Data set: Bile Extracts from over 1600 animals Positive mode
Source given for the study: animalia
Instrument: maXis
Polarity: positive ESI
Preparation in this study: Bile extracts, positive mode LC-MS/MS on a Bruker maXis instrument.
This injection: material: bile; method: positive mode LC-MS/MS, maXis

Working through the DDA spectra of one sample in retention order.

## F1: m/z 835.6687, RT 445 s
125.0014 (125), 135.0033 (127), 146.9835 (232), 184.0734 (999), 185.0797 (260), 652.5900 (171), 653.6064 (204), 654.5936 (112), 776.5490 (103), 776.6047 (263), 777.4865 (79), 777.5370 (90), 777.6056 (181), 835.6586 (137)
Ion C49H92N2O6P+, likely [M+H]+ of C49H91N2O6P; structure open. Class: Sphingolipids.
Assigned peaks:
  m/z 835.6586 C49H92N2O6P+ (precursor)
  m/z 184.0734 C5H15NO4P+
  m/z 146.9835 C4H4O4P+

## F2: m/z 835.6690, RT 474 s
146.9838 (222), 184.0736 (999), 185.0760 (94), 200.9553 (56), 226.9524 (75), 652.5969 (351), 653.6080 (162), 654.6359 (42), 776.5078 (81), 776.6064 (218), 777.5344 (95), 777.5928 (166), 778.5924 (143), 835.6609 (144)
Composition C47H93N2NaO6P+; not identified further. Class: Sphingolipids.
Assigned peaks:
  m/z 835.6609 C47H93N2NaO6P+ (precursor)
  m/z 777.5928 C43H83N2NaO6P+ (C4H10 lost)
  m/z 200.9553 C4H3NaO6P+
  m/z 146.9838 C4H4O4P+

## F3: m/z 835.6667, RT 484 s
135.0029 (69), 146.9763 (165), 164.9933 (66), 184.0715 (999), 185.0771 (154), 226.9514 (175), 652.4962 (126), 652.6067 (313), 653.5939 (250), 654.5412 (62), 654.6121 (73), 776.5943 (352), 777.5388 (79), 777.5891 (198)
Composition C47H93N2NaO6P+; not identified further. Class: Sphingolipids.
Assigned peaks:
  m/z 777.5891 C43H83N2NaO6P+ (C4H10 lost)
  m/z 776.5943 C44H84NNaO6P+ (C3H9N lost)

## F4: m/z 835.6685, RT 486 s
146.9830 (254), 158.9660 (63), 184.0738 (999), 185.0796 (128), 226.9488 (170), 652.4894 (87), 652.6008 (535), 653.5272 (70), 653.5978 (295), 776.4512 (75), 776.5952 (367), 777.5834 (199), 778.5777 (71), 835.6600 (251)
Composition C47H93N2NaO6P+; not identified further. Class: Sphingolipids.
Assigned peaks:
  m/z 835.6600 C47H93N2NaO6P+ (precursor)
  m/z 777.5834 C43H83N2NaO6P+ (C4H10 lost)
  m/z 776.5952 C44H84NNaO6P+ (C3H9N lost)

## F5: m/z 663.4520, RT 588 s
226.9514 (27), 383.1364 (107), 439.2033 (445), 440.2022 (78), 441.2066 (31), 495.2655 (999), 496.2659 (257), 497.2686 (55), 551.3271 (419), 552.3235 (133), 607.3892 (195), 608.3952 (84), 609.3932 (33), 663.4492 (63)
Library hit: Tris(2,4-di-tert-butylphenyl)phosphate; C42H63O4P; [M+H]+; CC(C)(C)c1ccc(OP(=O)(Oc2ccc(C(C)(C)C)cc2C(C)(C)C)Oc2ccc(C(C)(C)C)cc2C(C)(C)C)c(C(C)(C)C)c1. (Organic acids and derivatives / Organic phosphoric acids and derivatives).
Assigned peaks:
  m/z 663.4492 C42H64O4P+ (precursor)
  m/z 607.3892 C38H56O4P+ (C4H8 lost)
  m/z 551.3271 C34H48O4P+ (C8H16 lost)
  m/z 495.2655 C30H40O4P+ (C12H24 lost)
  m/z 439.2033 C26H32O4P+
  m/z 383.1364 C22H24O4P+
